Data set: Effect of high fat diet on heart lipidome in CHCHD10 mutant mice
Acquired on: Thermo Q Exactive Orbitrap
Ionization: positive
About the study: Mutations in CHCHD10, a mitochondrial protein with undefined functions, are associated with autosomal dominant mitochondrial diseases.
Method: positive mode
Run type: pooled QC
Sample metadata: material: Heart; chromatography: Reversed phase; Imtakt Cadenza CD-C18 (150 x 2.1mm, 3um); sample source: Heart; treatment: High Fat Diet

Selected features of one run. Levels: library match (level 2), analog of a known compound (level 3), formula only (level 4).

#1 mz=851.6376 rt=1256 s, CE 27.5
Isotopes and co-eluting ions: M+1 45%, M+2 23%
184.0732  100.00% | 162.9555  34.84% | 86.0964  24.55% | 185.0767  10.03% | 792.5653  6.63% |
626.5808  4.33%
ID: Lipid SM 42:2;O2 (C47H93N2O6P, [M+K]+); chains and positions are not fixed. This ion alone may not settle the call. Confidence 0.91.
Assigned peaks: 86.0964: C5H12N+; 162.9555: C2H5KO4P+; 792.5653: C44H84KNO6P+ (C3H9N lost)

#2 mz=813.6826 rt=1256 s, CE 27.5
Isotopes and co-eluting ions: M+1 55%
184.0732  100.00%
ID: Ion C47H94N2O6P+, likely [M+H]+ of C47H93N2O6P; structure open. Likely class: Sphingolipids. Confidence 0.99.

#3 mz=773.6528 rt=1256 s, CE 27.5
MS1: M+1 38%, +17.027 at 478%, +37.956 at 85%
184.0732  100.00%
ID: Lipid SM 39:1;O2 (C44H89N2O6P, [M+H]+); chains and positions are not fixed. Confidence 0.97.

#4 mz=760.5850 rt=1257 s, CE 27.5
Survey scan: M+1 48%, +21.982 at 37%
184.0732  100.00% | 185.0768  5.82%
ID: [M+H]+ of PC 34:1, C42H82NO8P (rule-based lipid annotation).

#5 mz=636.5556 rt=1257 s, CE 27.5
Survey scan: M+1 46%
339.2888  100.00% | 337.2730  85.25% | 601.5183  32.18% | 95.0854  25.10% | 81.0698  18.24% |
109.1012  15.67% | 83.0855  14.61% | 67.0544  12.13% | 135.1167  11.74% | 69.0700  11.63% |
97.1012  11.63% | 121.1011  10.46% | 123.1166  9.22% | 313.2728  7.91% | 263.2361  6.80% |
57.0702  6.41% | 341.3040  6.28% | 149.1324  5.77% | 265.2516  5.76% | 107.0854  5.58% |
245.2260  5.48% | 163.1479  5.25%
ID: diacylglycerol; DG 18:1_18:2; C39H70O5; [M+NH4]+.
Assigned peaks: 57.0702: C4H9+; 67.0544: C5H7+; 69.0700: C5H9+; 81.0698: C6H9+; 83.0855: C6H11+; 95.0854: C7H11+; 97.1012: C7H13+; 107.0854: C8H11+; 109.1012: C8H13+; 121.1011: C9H13+; 123.1166: C9H15+; 135.1167: C10H15+; 149.1324: C11H17+; 163.1479: C12H19+; 245.2260: C18H29+; 263.2361: C18H31O+; 265.2516: C18H33O+; 313.2728: C19H37O3+; 337.2730: C21H37O3+; 339.2888: C21H39O3+; 341.3040: C21H41O3+; 601.5183: C39H69O4+ (H2O + NH3 lost)

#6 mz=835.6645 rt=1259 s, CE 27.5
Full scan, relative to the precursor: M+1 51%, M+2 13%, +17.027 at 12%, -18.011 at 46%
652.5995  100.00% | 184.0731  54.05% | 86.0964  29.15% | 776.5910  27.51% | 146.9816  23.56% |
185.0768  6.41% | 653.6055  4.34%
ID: Ion C47H93N2NaO6P+, likely [M+Na]+ of C47H93N2O6P; structure open. Likely class: Sphingolipids. Confidence 0.94.
Assigned peaks: 86.0964: C5H12N+; 146.9816: C2H5NaO4P+; 776.5910: C44H84NNaO6P+ (C3H9N lost)

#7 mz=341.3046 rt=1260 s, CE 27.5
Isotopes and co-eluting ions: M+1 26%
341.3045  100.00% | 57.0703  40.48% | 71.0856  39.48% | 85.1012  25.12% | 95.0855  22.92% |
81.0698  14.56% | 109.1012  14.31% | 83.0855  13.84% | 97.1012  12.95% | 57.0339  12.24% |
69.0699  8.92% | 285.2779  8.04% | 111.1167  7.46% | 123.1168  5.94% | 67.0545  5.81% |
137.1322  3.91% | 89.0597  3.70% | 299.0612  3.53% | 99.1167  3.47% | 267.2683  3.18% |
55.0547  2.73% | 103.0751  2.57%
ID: Ion formula C21H41O3+; adduct and structure open. Likely class: Glycerolipids. May be an in-source fragment. Confidence 1.00.
Assigned peaks: 55.0547: C4H7+; 57.0339: C3H5O+; 57.0703: C4H9+; 67.0545: C5H7+; 69.0699: C5H9+; 71.0856: C5H11+; 81.0698: C6H9+; 83.0855: C6H11+; 85.1012: C6H13+; 95.0855: C7H11+; 97.1012: C7H13+; 99.1167: C7H15+; 103.0751: C5H11O2+; 109.1012: C8H13+; 111.1167: C8H15+; 123.1168: C9H15+; 137.1322: C10H17+; 267.2683: C18H35O+ (C3H6O2 lost); 285.2779: C18H37O2+ (C3H4O lost); 341.3045: C21H41O3+ (precursor)

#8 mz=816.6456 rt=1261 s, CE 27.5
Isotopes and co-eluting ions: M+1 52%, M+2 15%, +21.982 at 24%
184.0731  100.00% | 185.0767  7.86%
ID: Fragments are those of a phosphatidylcholine. Mass fits PC 38:1, C46H90NO8P, as [M+H]+.

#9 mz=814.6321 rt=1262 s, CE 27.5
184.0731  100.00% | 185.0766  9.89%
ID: Ion C46H89NO8P+, likely [M+H]+ of C46H88NO8P; structure open. Likely class: Glycerophospholipids. Confidence 1.00.

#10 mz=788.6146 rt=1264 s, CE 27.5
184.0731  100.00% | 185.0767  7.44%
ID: Ion C44H87NO8P+, likely [M+H]+ of C44H86NO8P; structure open. Likely class: Glycerophospholipids. Confidence 0.99.

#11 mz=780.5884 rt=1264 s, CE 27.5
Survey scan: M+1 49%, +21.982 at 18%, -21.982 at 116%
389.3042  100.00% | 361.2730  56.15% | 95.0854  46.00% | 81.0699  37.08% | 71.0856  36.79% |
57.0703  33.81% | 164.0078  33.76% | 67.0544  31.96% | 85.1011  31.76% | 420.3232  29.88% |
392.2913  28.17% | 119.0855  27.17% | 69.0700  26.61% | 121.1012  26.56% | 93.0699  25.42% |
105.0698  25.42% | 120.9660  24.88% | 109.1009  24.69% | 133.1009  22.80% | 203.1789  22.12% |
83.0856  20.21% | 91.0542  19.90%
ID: Ion formula C45H83NO7P+; adduct and structure open. Likely class: Glycerophospholipids. Confidence 0.99.
Assigned peaks: 57.0703: C4H9+; 67.0544: C5H7+; 69.0700: C5H9+; 71.0856: C5H11+; 81.0699: C6H9+; 83.0856: C6H11+; 85.1011: C6H13+; 91.0542: C7H7+; 93.0699: C7H9+; 95.0854: C7H11+; 105.0698: C8H9+; 109.1009: C8H13+; 119.0855: C9H11+; 121.1012: C9H13+; 133.1009: C10H13+; 203.1789: C15H23+; 361.2730: C23H37O3+; 389.3042: C25H41O3+; 392.2913: C20H43NO4P+; 420.3232: C22H47NO4P+

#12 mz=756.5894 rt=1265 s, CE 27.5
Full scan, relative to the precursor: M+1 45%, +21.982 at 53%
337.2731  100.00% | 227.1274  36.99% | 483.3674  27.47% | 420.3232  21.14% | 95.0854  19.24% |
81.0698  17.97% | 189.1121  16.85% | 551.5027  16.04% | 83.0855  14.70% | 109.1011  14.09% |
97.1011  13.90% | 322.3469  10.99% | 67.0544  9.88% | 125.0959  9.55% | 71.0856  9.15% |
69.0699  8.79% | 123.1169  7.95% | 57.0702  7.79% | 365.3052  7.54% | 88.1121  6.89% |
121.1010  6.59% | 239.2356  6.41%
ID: Ion formula C43H83NO7P+; adduct and structure open. Likely class: Glycerophospholipids. Confidence 0.99.
Assigned peaks: 57.0702: C4H9+; 67.0544: C5H7+; 69.0699: C5H9+; 71.0856: C5H11+; 81.0698: C6H9+; 83.0855: C6H11+; 88.1121: C5H14N+; 95.0854: C7H11+; 97.1011: C7H13+; 109.1011: C8H13+; 121.1010: C9H13+; 123.1169: C9H15+; 125.0959: C8H13O+; 189.1121: C9H17O4+; 227.1274: C12H19O4+; 322.3469: C22H44N+; 337.2731: C21H37O3+; 365.3052: C23H41O3+; 420.3232: C22H47NO4P+; 551.5027: C35H67O4+

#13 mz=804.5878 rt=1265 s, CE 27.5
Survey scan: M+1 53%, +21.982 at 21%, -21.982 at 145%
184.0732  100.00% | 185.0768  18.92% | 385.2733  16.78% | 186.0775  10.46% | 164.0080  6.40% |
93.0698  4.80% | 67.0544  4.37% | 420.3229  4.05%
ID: Ion formula C47H83NO7P+; adduct and structure open. Likely class: Glycerophospholipids. Confidence 0.98.
Assigned peaks: 67.0544: C5H7+; 93.0698: C7H9+; 385.2733: C25H37O3+; 420.3229: C22H47NO4P+

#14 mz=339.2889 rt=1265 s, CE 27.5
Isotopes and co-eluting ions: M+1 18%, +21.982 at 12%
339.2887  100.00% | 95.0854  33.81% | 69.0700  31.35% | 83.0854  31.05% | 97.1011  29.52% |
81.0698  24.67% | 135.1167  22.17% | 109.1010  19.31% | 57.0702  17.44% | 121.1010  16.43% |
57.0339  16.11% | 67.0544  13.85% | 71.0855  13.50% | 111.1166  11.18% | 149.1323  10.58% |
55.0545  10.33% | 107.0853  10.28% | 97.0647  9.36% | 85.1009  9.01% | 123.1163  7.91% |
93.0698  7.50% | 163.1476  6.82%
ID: Ion formula C21H39O3+; adduct and structure open. Likely class: Glycerolipids. May be an in-source fragment. Confidence 1.00.
Assigned peaks: 55.0545: C4H7+; 57.0339: C3H5O+; 57.0702: C4H9+; 67.0544: C5H7+; 69.0700: C5H9+; 71.0855: C5H11+; 81.0698: C6H9+; 83.0854: C6H11+; 85.1009: C6H13+; 93.0698: C7H9+; 95.0854: C7H11+; 97.0647: C6H9O+; 97.1011: C7H13+; 107.0853: C8H11+; 109.1010: C8H13+; 111.1166: C8H15+; 121.1010: C9H13+; 123.1163: C9H15+; 135.1167: C10H15+; 149.1323: C11H17+ (C10H22O3 lost); 163.1476: C12H19+ (C9H20O3 lost); 339.2887: C21H39O3+ (precursor)

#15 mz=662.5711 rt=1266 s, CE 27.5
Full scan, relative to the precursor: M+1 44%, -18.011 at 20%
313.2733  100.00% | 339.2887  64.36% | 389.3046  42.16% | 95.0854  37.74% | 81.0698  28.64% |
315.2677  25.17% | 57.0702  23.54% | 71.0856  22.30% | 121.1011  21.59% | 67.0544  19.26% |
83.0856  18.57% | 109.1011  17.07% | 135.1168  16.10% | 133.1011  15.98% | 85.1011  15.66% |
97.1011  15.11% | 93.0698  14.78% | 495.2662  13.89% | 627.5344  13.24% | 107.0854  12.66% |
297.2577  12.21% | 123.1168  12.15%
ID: [M+NH4]+ of DG 38:4, C41H72O5 (rule-based lipid annotation). Sum composition; the individual chains are not resolved.
Assigned peaks: 57.0702: C4H9+; 67.0544: C5H7+; 71.0856: C5H11+; 81.0698: C6H9+; 83.0856: C6H11+; 85.1011: C6H13+; 93.0698: C7H9+; 95.0854: C7H11+; 97.1011: C7H13+; 107.0854: C8H11+; 109.1011: C8H13+; 121.1011: C9H13+; 123.1168: C9H15+; 133.1011: C10H13+; 135.1168: C10H15+; 297.2577: C22H33+; 313.2733: C19H37O3+; 315.2677: C22H35O+; 339.2887: C21H39O3+; 389.3046: C25H41O3+; 627.5344: C41H71O4+ (H2O + NH3 lost)

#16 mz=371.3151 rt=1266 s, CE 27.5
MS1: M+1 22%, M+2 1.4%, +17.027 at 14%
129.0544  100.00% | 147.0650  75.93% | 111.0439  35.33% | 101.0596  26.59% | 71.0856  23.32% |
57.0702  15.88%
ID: Neutral formula C22H42O4 ([M+H]+); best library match Di(2-ethylhexyl) adipate, SMILES C(CCCC(=O)OCC(CC)CCCC)C(=O)OCC(CC)CCCC. Class: Lipids and lipid-like molecules > Fatty Acyls.
Assigned peaks: 57.0702: C4H9+ (*CCCC); 71.0856: C5H11+; 101.0596: C5H9O2+; 111.0439: C6H7O2+; 129.0544: C6H9O3+; 147.0650: C6H11O4+

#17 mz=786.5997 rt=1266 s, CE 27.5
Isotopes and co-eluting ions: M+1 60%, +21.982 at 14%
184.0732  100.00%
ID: Ion formula C44H85NO8P+; adduct and structure open. Likely class: Glycerophospholipids. Confidence 1.00.

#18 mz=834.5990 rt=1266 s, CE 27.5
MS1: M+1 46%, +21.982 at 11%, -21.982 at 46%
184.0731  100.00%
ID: [M+H]+ of PC 40:6, C48H84NO8P (rule-based lipid annotation).

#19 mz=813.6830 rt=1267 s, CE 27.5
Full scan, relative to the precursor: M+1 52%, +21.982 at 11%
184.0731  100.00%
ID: Ion C47H94N2O6P+, likely [M+H]+ of C47H93N2O6P; structure open. Likely class: Sphingolipids. Confidence 0.99.

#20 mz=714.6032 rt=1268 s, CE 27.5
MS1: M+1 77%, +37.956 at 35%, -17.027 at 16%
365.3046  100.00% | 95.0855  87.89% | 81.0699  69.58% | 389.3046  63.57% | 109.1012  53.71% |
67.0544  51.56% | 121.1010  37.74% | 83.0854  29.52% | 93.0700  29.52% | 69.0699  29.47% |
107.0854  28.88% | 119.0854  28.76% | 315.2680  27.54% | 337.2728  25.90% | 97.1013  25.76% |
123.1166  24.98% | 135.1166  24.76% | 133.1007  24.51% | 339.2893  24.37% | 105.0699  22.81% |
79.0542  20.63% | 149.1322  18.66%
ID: Lipid: DG 20:2_22:4 (C45H76O5, [M+NH4]+).
Assigned peaks: 67.0544: C5H7+; 69.0699: C5H9+; 79.0542: C6H7+; 81.0699: C6H9+; 83.0854: C6H11+; 93.0700: C7H9+; 95.0855: C7H11+; 97.1013: C7H13+; 105.0699: C8H9+; 107.0854: C8H11+; 109.1012: C8H13+; 119.0854: C9H11+; 121.1010: C9H13+; 123.1166: C9H15+; 133.1007: C10H13+; 135.1166: C10H15+; 149.1322: C11H17+; 315.2680: C22H35O+; 337.2728: C21H37O3+; 339.2893: C21H39O3+; 365.3046: C23H41O3+; 389.3046: C25H41O3+

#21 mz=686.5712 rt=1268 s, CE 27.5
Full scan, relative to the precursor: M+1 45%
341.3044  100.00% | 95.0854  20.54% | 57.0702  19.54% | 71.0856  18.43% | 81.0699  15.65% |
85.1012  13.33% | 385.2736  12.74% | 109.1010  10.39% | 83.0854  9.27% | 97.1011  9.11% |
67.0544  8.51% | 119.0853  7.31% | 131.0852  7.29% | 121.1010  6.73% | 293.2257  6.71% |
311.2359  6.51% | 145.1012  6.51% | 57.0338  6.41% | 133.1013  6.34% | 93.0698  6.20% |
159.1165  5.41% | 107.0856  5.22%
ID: Ion formula probably C43H76NO5+.
Assigned peaks: 57.0338: C3H5O+; 57.0702: C4H9+; 67.0544: C5H7+; 71.0856: C5H11+; 81.0699: C6H9+; 83.0854: C6H11+; 85.1012: C6H13+; 93.0698: C7H9+; 95.0854: C7H11+; 97.1011: C7H13+; 107.0856: C8H11+; 109.1010: C8H13+; 119.0853: C9H11+; 121.1010: C9H13+; 131.0852: C10H11+; 133.1013: C10H13+; 145.1012: C11H13+; 159.1165: C12H15+; 293.2257: C22H29+; 311.2359: C22H31O+; 341.3044: C21H41O3+; 385.2736: C25H37O3+

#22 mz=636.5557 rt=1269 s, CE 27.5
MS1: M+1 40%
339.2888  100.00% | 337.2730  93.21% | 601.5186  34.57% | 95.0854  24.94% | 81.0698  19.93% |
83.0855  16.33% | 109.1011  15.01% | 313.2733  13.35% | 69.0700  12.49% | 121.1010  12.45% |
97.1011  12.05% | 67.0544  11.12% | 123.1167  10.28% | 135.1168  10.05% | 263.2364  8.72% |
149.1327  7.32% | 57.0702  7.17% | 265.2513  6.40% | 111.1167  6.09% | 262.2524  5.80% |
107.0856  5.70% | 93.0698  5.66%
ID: Head-group and chain ions give diacylglycerol: DG 18:1_18:2, C39H70O5, [M+NH4]+.
Assigned peaks: 57.0702: C4H9+; 67.0544: C5H7+; 69.0700: C5H9+; 81.0698: C6H9+; 83.0855: C6H11+; 93.0698: C7H9+; 95.0854: C7H11+; 97.1011: C7H13+; 107.0856: C8H11+; 109.1011: C8H13+; 111.1167: C8H15+; 121.1010: C9H13+; 123.1167: C9H15+; 135.1168: C10H15+; 149.1327: C11H17+; 262.2524: C18H32N+; 263.2364: C18H31O+; 265.2513: C18H33O+; 313.2733: C19H37O3+; 337.2730: C21H37O3+; 339.2888: C21H39O3+; 601.5186: C39H69O4+ (H2O + NH3 lost)

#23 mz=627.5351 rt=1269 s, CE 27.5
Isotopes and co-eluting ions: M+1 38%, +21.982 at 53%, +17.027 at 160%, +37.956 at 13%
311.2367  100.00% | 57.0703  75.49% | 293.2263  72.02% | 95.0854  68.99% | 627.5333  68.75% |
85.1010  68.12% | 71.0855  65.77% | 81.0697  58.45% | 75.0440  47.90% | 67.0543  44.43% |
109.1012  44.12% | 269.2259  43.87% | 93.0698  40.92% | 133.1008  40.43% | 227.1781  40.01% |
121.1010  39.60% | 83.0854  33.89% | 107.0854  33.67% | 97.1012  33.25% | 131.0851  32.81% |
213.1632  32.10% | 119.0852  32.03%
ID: Ion formula C41H71O4+; adduct and structure open. Likely class: Glycerolipids. Confidence 0.94.
Assigned peaks: 57.0703: C4H9+; 67.0543: C5H7+; 71.0855: C5H11+; 75.0440: C3H7O2+; 81.0697: C6H9+; 83.0854: C6H11+; 85.1010: C6H13+; 93.0698: C7H9+; 95.0854: C7H11+; 97.1012: C7H13+; 107.0854: C8H11+; 109.1012: C8H13+; 119.0852: C9H11+; 121.1010: C9H13+; 131.0851: C10H11+; 133.1008: C10H13+; 213.1632: C16H21+; 269.2259: C20H29+; 293.2263: C22H29+; 311.2367: C22H31O+; 627.5333: C41H71O4+ (precursor)

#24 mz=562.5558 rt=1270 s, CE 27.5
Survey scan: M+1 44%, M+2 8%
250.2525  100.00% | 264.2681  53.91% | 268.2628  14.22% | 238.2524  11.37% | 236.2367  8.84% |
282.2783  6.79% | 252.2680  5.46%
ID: [M+H-H2O]+ of Cer 37:1;O2, C37H73NO3 (rule-based lipid annotation).
Assigned peaks: 236.2367: C16H30N+; 238.2524: C16H32N+; 250.2525: C17H32N+; 252.2680: C17H34N+; 264.2681: C18H34N+; 268.2628: C17H34NO+; 282.2783: C18H36NO+

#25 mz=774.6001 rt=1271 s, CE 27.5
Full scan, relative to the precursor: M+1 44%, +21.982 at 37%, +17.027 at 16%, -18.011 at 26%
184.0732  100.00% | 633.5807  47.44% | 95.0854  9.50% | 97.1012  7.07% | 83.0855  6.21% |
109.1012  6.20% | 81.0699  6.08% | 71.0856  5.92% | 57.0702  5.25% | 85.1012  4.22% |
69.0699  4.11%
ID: Ion formula C43H85NO8P+; adduct and structure open. Likely class: Glycerophospholipids. Confidence 1.00.
Assigned peaks: 57.0702: C4H9+; 69.0699: C5H9+; 71.0856: C5H11+; 81.0699: C6H9+; 83.0855: C6H11+; 85.1012: C6H13+; 95.0854: C7H11+; 97.1012: C7H13+; 109.1012: C8H13+; 633.5807: C41H77O4+ (C2H8NO4P lost)
